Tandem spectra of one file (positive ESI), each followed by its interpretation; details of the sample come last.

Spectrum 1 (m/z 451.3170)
105.0700 ... 1.4 (C8H9+)
107.0855 ... 1.6 (C8H11+)
128.0707 ... 1.7 (C6H10NO2+)
163.0756 ... 1.5 (C10H11O2+)
163.1134 ... 1.4
201.0902 ... 1.4
239.1071 ... 1.2 (C16H15O2+)
246.2216 ... 9.9 (C17H28N+)
264.2329 ... 15.6 (C17H30NO+)
289.0621 ... 1.7
343.1597 ... 1.7
365.2634 ... 1.3
369.1718 ... 1.7
374.2695 ... 6.0 (C23H36NO3+)
387.1826 ... 2.0
391.1383 ... 1.5
407.2878 ... 8.8
415.1805 ... 1.8
433.1902 ... 2.8
433.3088 ... 12.1
442.7293 ... 1.3
451.3174 ... 100.0 (precursor)
Interpretation: The ion is C25H43N2O5+. (p = 0.98). Eluted at 5.1 min.

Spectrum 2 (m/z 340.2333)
81.0700 ... 1.8
87.0442 ... 99.3 (C4H7O2+)
89.0598 ... 25.0 (C4H9O2+)
101.0598 ... 100.0 (C5H9O2+)
103.0757 ... 10.0 (C5H11O2+)
115.0755 ... 1.7
117.0544 ... 2.0
117.0916 ... 9.8 (C6H13O2+)
131.0704 ... 75.7 (C6H11O3+)
133.0862 ... 6.2 (C6H13O3+)
147.1017 ... 2.0
155.1068 ... 21.4 (C9H15O2+)
177.1121 ... 8.5 (C8H17O4+)
189.1125 ... 5.3
195.1224 ... 2.2
221.1182 ... 1.8
287.1276 ... 2.2
305.1383 ... 4.8
317.1128 ... 6.6
322.1323 ... 1.8
323.1481 ... 4.9
323.2079 ... 11.0 (C15H31O7+)
Interpretation: C15H34NO7+; most likely C15H30O7 as [M+NH4]+. No structure assigned. (p = 0.93). Eluted at 5.5 min.

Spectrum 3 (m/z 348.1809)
148.0757 ... 3.2 (C9H10NO+)
193.0735 ... 17.9 (C10H11NO3+•)
194.0811 ... 0.9 (C10H12NO3+)
288.1594 ... 15.6 (C17H22NO3+)
302.1753 ... 1.8 (C18H24NO3+)
330.1696 ... 19.6 (C19H24NO4+)
348.1811 ... 100.0 (precursor)
Interpretation: C19H26NO5+; most likely C19H25NO5 as [M+H]+. No structure assigned. (p = 0.77). Eluted at 5.1 min.

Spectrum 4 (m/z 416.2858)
87.0443 ... 6.2 (C4H7O2+)
89.0599 ... 100.0 (C4H9O2+)
101.0595 ... 1.3
103.0755 ... 9.5 (C5H11O2+)
107.0705 ... 1.5
133.0861 ... 70.6 (C6H13O3+)
135.0810 ... 1.8
147.1017 ... 3.8
151.0967 ... 1.5
177.1124 ... 23.0 (C8H17O4+)
191.1277 ... 3.6
195.1229 ... 4.5 (C8H19O5+)
239.1490 ... 7.1 (C10H23O6+)
283.1753 ... 42.1 (C12H27O7+)
317.1384 ... 1.6
335.1131 ... 2.1
335.1499 ... 1.8
341.2185 ... 14.2 (C15H33O8+)
353.1217 ... 1.5
363.1464 ... 1.8
381.1156 ... 3.2
399.2602 ... 11.7 (C18H39O9+)
Interpretation: C18H42NO9+; most likely C18H38O9 as [M+NH4]+. No structure assigned. (p = 0.97). Eluted at 4.5 min.

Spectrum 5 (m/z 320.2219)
93.0706 ... 2.4 (C7H9+)
95.0853 ... 2.5 (C7H11+)
97.0650 ... 3.4 (C6H9O+)
105.0700 ... 2.5 (C8H9+)
109.0657 ... 2.4 (C7H9O+)
110.0964 ... 3.8 (C7H12N+)
113.0600 ... 7.0 (C6H9O2+)
123.0801 ... 2.3 (C8H11O+)
127.0754 ... 1.9 (C7H11O2+)
159.1169 ... 2.1 (C12H15+)
164.1073 ... 2.1 (C10H14NO+)
185.0428 ... 2.4
192.1001 ... 10.8
211.1136 ... 2.2
230.0044 ... 1.9
260.2020 ... 11.1 (C17H26NO+)
267.1236 ... 3.1
276.1285 ... 2.9
278.2107 ... 13.5 (C17H28NO2+)
302.0669 ... 2.0
302.2115 ... 4.2 (C19H28NO2+)
320.2224 ... 100.0 (precursor)
Interpretation: The ion is C19H30NO3+. (p = 0.99). Eluted at 4.6 min.

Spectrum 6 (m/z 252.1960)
84.0809 ... 12.9 (C5H10N+)
101.0596 ... 0.9 (C5H9O2+)
110.0599 ... 0.9 (C6H8NO+)
119.0858 ... 0.7 (C9H11+)
124.0757 ... 0.9 (C7H10NO+)
125.0594 ... 0.8 (C7H9O2+)
136.0623 ... 0.6
168.1104 ... 2.3
178.0863 ... 0.6
192.0653 ... 0.5
192.1012 ... 0.6
194.1161 ... 0.5
206.0822 ... 0.7
206.1183 ... 2.7
216.1019 ... 0.7
217.0862 ... 0.6
220.0493 ... 0.5
220.0979 ... 0.8
234.0766 ... 1.1
234.1130 ... 3.7
234.1846 ... 0.6 (C15H24NO+)
252.1960 ... 100.0 (precursor)
Interpretation: The ion is C15H26NO2+. (p = 0.96). Eluted at 4.3 min.

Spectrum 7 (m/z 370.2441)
87.0442 ... 2.2
89.0599 ... 21.2 (C4H9O2+)
97.0649 ... 2.1
99.0442 ... 3.3
101.0599 ... 2.0
103.0393 ... 3.8
103.0755 ... 1.9
115.0756 ... 5.3 (C6H11O2+)
117.0547 ... 5.6 (C5H9O3+)
133.0862 ... 10.6 (C6H13O3+)
141.0912 ... 100.0 (C8H13O2+)
159.1020 ... 3.3
177.1125 ... 7.4 (C8H17O4+)
335.1497 ... 1.6
335.2084 ... 2.6
353.2198 ... 1.2
Interpretation: C16H36NO8+; most likely C16H32O8 as [M+NH4]+. No structure assigned. (p = 0.96). Eluted at 5.3 min.

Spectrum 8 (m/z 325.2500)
81.0701 ... 6.7 (C6H9+)
84.0811 ... 2.1
85.0650 ... 10.6 (C5H9O+)
109.0650 ... 9.8 (C7H9O+)
112.0757 ... 2.3
114.0915 ... 100.0 (C6H12NO+)
127.0754 ... 13.5 (C7H11O2+)
131.1181 ... 98.5 (C6H15N2O+)
143.1177 ... 3.5
171.1171 ... 1.8
173.0968 ... 1.9
187.1121 ... 1.7
199.1807 ... 14.7 (C11H23N2O+)
215.1069 ... 2.5
233.1179 ... 1.8
243.1015 ... 1.9
257.1861 ... 23.8 (C13H25N2O3+)
261.1112 ... 3.6
279.1235 ... 2.2
289.1087 ... 1.8
307.1180 ... 3.4
325.2488 ... 85.4 (precursor)
Interpretation: The ion is C18H33N2O3+. (p = 1.00). Eluted at 4.2 min.

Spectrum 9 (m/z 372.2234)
87.0442 ... 25.0 (C4H7O2+)
89.0598 ... 78.1 (C4H9O2+)
101.0597 ... 5.9 (C5H9O2+)
103.0391 ... 100.0 (C4H7O3+)
103.0757 ... 5.6 (C5H11O2+)
117.0549 ... 11.8 (C5H9O3+)
126.0553 ... 9.0
131.0703 ... 16.9 (C6H11O3+)
133.0861 ... 47.0 (C6H13O3+)
147.0658 ... 11.2 (C6H11O4+)
163.0970 ... 5.6 (C7H15O4+)
175.0967 ... 9.8 (C8H15O4+)
177.1125 ... 21.9 (C8H17O4+)
196.1334 ... 15.2 (C11H18NO2+)
269.1598 ... 10.3 (C11H25O7+)
291.1220 ... 5.3
297.1548 ... 24.7 (C12H25O8+)
323.1955 ... 10.4
337.1276 ... 10.9
355.1401 ... 8.6
355.1964 ... 20.2 (C15H31O9+)
372.2217 ... 29.4 (precursor)
Interpretation: C15H34NO9+; most likely C15H30O9 as [M+NH4]+. No structure assigned. (p = 0.85). Eluted at 3.8 min.
Candidates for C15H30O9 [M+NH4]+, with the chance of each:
  0.14 O=C(O)CCOCCOCCOCCOCCOCCOCCO
  0.08 COC(=O)COCCOCCOCCOCCOCCOCCO
  0.05 O=COCCOCCOCCOCCOCCOCCOCCO (in silico)
  0.73 not listed

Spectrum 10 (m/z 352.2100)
85.0650 ... 17.8 (C5H9O+)
102.0916 ... 17.9
115.0753 ... 11.7 (C6H11O2+)
117.0909 ... 8.3 (C6H13O2+)
163.1118 ... 8.0 (C11H15O+)
177.1275 ... 2.9
187.1111 ... 4.6 (C13H15O+)
191.1070 ... 3.4
205.1229 ... 10.5 (C13H17O2+)
215.1079 ... 2.7
223.1329 ... 51.7 (C13H19O3+)
223.1536 ... 3.2
233.1180 ... 3.7
251.1278 ... 100.0 (C14H19O4+)
289.1437 ... 2.9
316.1928 ... 3.5
317.1403 ... 2.8
334.1320 ... 3.4
334.1678 ... 4.5
334.2035 ... 2.7
335.1492 ... 4.3
352.2127 ... 4.6 (precursor)
Interpretation: The ion is C19H30NO5+. (p = 1.00). Eluted at 5.5 min.

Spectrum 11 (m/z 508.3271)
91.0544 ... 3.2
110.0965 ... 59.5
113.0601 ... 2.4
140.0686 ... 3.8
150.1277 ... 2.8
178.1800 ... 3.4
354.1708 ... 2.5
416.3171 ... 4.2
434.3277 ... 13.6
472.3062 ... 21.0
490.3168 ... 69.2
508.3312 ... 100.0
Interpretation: No confident match or formula. Eluted at 5.8 min.

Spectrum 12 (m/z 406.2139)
79.0545 ... 1.9
91.0544 ... 8.0 (C7H7+)
93.0702 ... 3.5 (C7H9+)
95.0856 ... 2.4
113.0153 ... 4.2 (C6H6Cl+)
117.0700 ... 1.4
119.0856 ... 11.9 (C9H11+)
126.0554 ... 1.3
127.0312 ... 2.7 (C7H8Cl+)
136.1121 ... 3.0 (C9H14N+)
150.0550 ... 1.5
152.0711 ... 2.1
155.0620 ... 2.7 (C9H12Cl+)
188.1433 ... 4.3 (C13H18N+)
216.1391 ... 6.5 (C14H18NO+)
232.1329 ... 2.3
234.1487 ... 3.0 (C14H20NO2+)
280.1104 ... 1.8
306.1249 ... 3.8 (C17H21ClNO2+)
352.2277 ... 1.6
388.2046 ... 64.6 (C23H31ClNO2+)
406.2165 ... 100.0 (precursor)
Interpretation: C23H33ClNO3+; most likely C23H32ClNO3 as [M+H]+. No structure assigned. (p = 0.91). Eluted at 5.5 min.
Candidates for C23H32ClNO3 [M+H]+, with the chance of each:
  0.19 halichlorine, CC1C=CC(O)C=C(Cl)CCOC(=O)C2=CCC3CCCC4(CCCC14)N3C2
  0.81 not listed

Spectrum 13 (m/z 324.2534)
96.0817 ... 2.1
115.0765 ... 1.8
246.2217 ... 7.4 (C17H28N+)
264.2325 ... 12.1 (C17H30NO+)
274.2167 ... 10.2 (C18H28NO+)
292.2271 ... 100.0 (C18H30NO2+)
306.1364 ... 1.8
306.1805 ... 2.6
324.2531 ... 32.7 (precursor)
Interpretation: C19H34NO3+; most likely C19H33NO3 as [M+H]+. No structure assigned. (p = 0.74). Eluted at 5.2 min.

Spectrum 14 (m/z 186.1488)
79.0212 ... 4.6
79.0543 ... 2.0
81.0701 ... 6.5 (C6H9+)
84.9597 ... 9.6
91.0543 ... 20.1 (C7H7+)
93.0367 ... 5.1
93.0700 ... 24.6 (C7H9+)
95.0492 ... 2.2
95.0856 ... 65.5 (C7H11+)
100.0757 ... 4.2 (C5H10NO+)
102.9707 ... 3.8
109.1012 ... 68.5 (C8H13+)
112.1120 ... 6.4 (C7H14N+)
119.0856 ... 46.4 (C9H11+)
124.1121 ... 2.0
126.0549 ... 4.5
134.0966 ... 13.3 (C9H12N+)
136.1121 ... 7.0 (C9H14N+)
137.0962 ... 90.8 (C9H13O+)
154.1228 ... 33.3 (C9H16NO+)
163.1150 ... 10.8
186.1490 ... 100.0 (precursor)
Interpretation: The ion is C10H20NO2+. (p = 1.00). Eluted at 5.8 min.

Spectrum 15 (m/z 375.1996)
109.0651 ... 0.7 (C7H9O+)
123.0801 ... 0.6 (C8H11O+)
135.0806 ... 1.5 (C9H11O+)
137.0597 ... 0.6
157.1022 ... 0.6 (C12H13+)
261.1309 ... 14.1 (C10H22NaO6+)
303.1779 ... 1.8 (C13H28NaO6+)
315.1785 ... 0.6 (C14H28NaO6+)
317.1937 ... 14.0 (C14H30NaO6+)
357.0964 ... 0.6
357.1351 ... 0.6
375.1995 ... 100.0 (precursor)
Interpretation: C16H32NaO8+; most likely C16H32O8 as [M+Na]+. No structure assigned. (p = 0.96). Eluted at 5.3 min.
Candidates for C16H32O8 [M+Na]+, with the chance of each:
  0.23 CCCCOCCOCCOCCOCCOCCOCC(=O)O
  0.06 O=C(O)CCCCCOCCOCCOCCOCCOCCO (in silico)
  0.71 not listed

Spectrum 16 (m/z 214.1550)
86.0602 ... 7.9 (C4H8NO+)
87.0442 ... 14.8 (C4H7O2+)
104.0706 ... 5.7 (C4H10NO2+)
108.0888 ... 1.4
128.0818 ... 6.6 (C5H10N3O+)
129.0658 ... 2.4
146.0925 ... 100.0 (C5H12N3O2+)
149.9405 ... 2.1
196.0969 ... 1.6
196.1332 ... 1.4
214.1556 ... 88.4 (precursor)
Interpretation: C10H20N3O2+; most likely C10H19N3O2 as [M+H]+. No structure assigned. (p = 0.99). Eluted at 3.6 min.
Candidates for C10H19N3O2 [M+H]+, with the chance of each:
  0.21 CC(C)=CCNC(N)=NCCCC(=O)O
  0.10 N-(3-carboxypropyl)-N-(3-methyl-2-butenyl) guanidine, CC(C)=CCN(CCCC(=O)O)C(=N)N
  0.06 CC(C)=CCOC(=O)CCCN=C(N)N (in silico)
  0.63 not listed

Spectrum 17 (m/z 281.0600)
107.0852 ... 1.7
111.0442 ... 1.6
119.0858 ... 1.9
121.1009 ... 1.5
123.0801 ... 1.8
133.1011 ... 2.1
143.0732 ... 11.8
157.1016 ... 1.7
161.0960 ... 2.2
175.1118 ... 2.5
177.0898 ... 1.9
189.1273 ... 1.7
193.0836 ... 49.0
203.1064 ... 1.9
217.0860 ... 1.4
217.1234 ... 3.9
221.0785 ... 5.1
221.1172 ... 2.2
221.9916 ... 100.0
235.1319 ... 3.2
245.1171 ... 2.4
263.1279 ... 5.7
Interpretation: No confident match or formula. Eluted at 5.4 min.

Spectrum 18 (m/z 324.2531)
87.0440 ... 3.0
96.0808 ... 1.9
101.0595 ... 2.4
115.0753 ... 4.4 (C6H11O2+)
128.1075 ... 3.5
246.2222 ... 7.2 (C17H28N+)
264.2321 ... 21.4 (C17H30NO+)
274.2164 ... 10.0 (C18H28NO+)
292.2269 ... 100.0 (C18H30NO2+)
306.1375 ... 2.2
324.2534 ... 43.9 (precursor)
Interpretation: C19H34NO3+; most likely C19H33NO3 as [M+H]+. No structure assigned. (p = 0.73). Eluted at 5.7 min.

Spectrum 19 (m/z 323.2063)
87.0442 ... 100.0 (C4H7O2+)
89.0599 ... 5.7 (C4H9O2+)
101.0599 ... 39.8 (C5H9O2+)
103.0754 ... 14.6 (C5H11O2+)
109.0648 ... 5.9 (C7H9O+)
117.0909 ... 10.9 (C6H13O2+)
123.0806 ... 6.5 (C8H11O+)
131.0704 ... 77.8 (C6H11O3+)
133.1011 ... 7.1 (C10H13+)
143.0859 ... 3.4
155.1073 ... 6.7 (C9H15O2+)
173.0960 ... 3.6
213.1277 ... 5.1
217.1209 ... 16.1
219.1002 ... 3.5
231.1381 ... 5.6
259.1327 ... 11.8
277.1424 ... 11.7
287.1264 ... 8.5
287.1641 ... 6.9
305.1379 ... 14.0
305.1734 ... 7.2
Interpretation: The ion is C15H31O7+. Another ion of the same compound would help confirm this. (p = 0.93). Eluted at 5.5 min.

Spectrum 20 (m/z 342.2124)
87.0441 ... 8.7 (C4H7O2+)
89.0598 ... 12.1 (C4H9O2+)
97.0650 ... 1.8
99.0442 ... 5.4 (C5H7O2+)
101.0598 ... 3.8
103.0390 ... 24.8 (C4H7O3+)
103.0753 ... 5.5 (C5H11O2+)
113.0597 ... 87.2 (C6H9O2+)
117.0547 ... 100.0 (C5H9O3+)
131.0707 ... 8.2 (C6H11O3+)
133.0860 ... 5.8 (C6H13O3+)
143.0706 ... 1.6
147.0649 ... 1.4
161.0810 ... 4.7 (C7H13O4+)
177.1125 ... 4.9 (C8H17O4+)
267.1443 ... 1.6
278.1034 ... 1.4
307.1180 ... 1.7
307.1746 ... 3.7
324.1099 ... 3.0
325.1865 ... 2.9
342.2074 ... 9.5
Interpretation: C14H32NO8+; most likely C14H28O8 as [M+NH4]+. No structure assigned. (p = 0.94). Eluted at 3.8 min.

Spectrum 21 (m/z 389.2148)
261.1308 ... 13.4 (C10H22NaO6+)
273.1302 ... 0.6
299.1824 ... 1.0 (C14H28NaO5+)
317.1935 ... 23.6 (C14H30NaO6+)
331.1723 ... 1.0 (C14H28NaO7+)
389.2151 ... 100.0 (precursor)
Interpretation: C17H34NaO8+; most likely C17H34O8 as [M+Na]+. No structure assigned. (p = 0.93). Eluted at 5.7 min.
Candidates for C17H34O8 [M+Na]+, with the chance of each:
  0.48 CCCCOCCOCCOCCOCCOCCOCCC(=O)O
  0.05 CCCCOC(=O)CCOCCOCCOCCOCCOCCO
  0.04 C=CCOCCOCCOCCOCCOCCOCCOCCO
  0.43 not listed

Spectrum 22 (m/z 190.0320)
91.0540 ... 2.0
103.0541 ... 1.1
109.0107 ... 18.3 (C6H5S+)
129.0911 ... 5.3
130.0653 ... 3.8
135.0265 ... 9.9 (C8H7S+)
135.9981 ... 7.0
137.0056 ... 100.0 (C7H5OS+)
146.0411 ... 2.4
146.0601 ... 2.1
155.1071 ... 2.0
162.0015 ... 4.5
162.0374 ... 29.9 (C9H8NS+)
163.0210 ... 4.4 (C9H7OS+)
172.0218 ... 9.4 (C10H6NS+)
190.0326 ... 38.4 (precursor)
Interpretation: The ion is C10H8NOS+. (p = 0.99). Eluted at 3.7 min.

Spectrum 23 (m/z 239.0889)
93.0700 ... 3.5 (C7H9+)
105.0698 ... 4.0 (C8H9+)
107.0855 ... 5.1 (C8H11+)
109.0650 ... 5.0 (C7H9O+)
119.0856 ... 4.4 (C9H11+)
123.0805 ... 3.7 (C8H11O+)
133.1011 ... 5.2
147.0804 ... 6.8 (C10H11O+)
147.1166 ... 3.7
151.0749 ... 4.4 (C9H11O2+)
161.0963 ... 3.6
175.0753 ... 7.7
175.1120 ... 5.5
179.0705 ... 4.8 (C10H11O3+)
179.1067 ... 8.4
181.0859 ... 6.6 (C10H13O3+)
193.0840 ... 53.2 (C9H14NaO3+)
193.1210 ... 6.5
203.1072 ... 3.8
221.0795 ... 9.9 (C10H14NaO4+)
221.1144 ... 6.7
239.0892 ... 100.0 (precursor)
Interpretation: C10H16NaO5+; most likely C10H16O5 as [M+Na]+. No structure assigned. (p = 0.91). Eluted at 3.7 min.

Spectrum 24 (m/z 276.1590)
85.0649 ... 100.0 (C5H9O+)
93.0702 ... 1.7
116.0708 ... 1.9
121.1013 ... 1.1
131.0702 ... 11.3 (C6H11O3+)
135.0805 ... 1.7
137.0957 ... 1.3
149.0836 ... 1.3
172.1331 ... 2.3
174.0917 ... 18.0 (C11H12NO+)
181.0862 ... 1.3
189.0433 ... 1.2
192.1018 ... 5.1 (C11H14NO2+)
195.1377 ... 1.5
202.1230 ... 5.0 (C13H16NO+)
208.1106 ... 1.6
230.1176 ... 11.5 (C14H16NO2+)
235.0948 ... 2.2
241.1425 ... 1.6
258.1490 ... 29.3 (C16H20NO2+)
259.1180 ... 1.3
276.1596 ... 33.8 (precursor)
Interpretation: The ion is C16H22NO3+. (p = 0.91). Eluted at 5.4 min.
Candidates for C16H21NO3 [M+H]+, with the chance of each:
  0.15 N-(cyclohexylcarbonyl)phenylalanine, O=C(NC(Cc1ccccc1)C(=O)O)C1CCCCC1
  0.85 not listed

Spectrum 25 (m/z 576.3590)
83.0492 ... 2.6
87.0442 ... 12.6 (C4H7O2+)
89.0599 ... 35.0 (C4H9O2+)
107.1231 ... 2.1
117.0552 ... 3.7
127.0754 ... 100.0 (C7H11O2+)
127.9743 ... 2.2
131.0706 ... 3.4
133.0859 ... 23.5 (C6H13O3+)
177.1129 ... 4.3 (C8H17O4+)
242.0382 ... 2.1
438.8224 ... 2.4
514.5288 ... 2.7
537.0079 ... 2.4
541.3243 ... 3.6
573.4246 ... 2.7
Interpretation: C25H54NO13+; most likely C25H50O13 as [M+NH4]+. No structure assigned. (p = 0.92). Eluted at 5.4 min.

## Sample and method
Organism: Pseudo-nitzschia subpacifica
MS platform: Q-Exactive
Material: culture dissolved organic matter
Extract: filtered (DOM)
Project: Pseudonitzschia Metabolomes
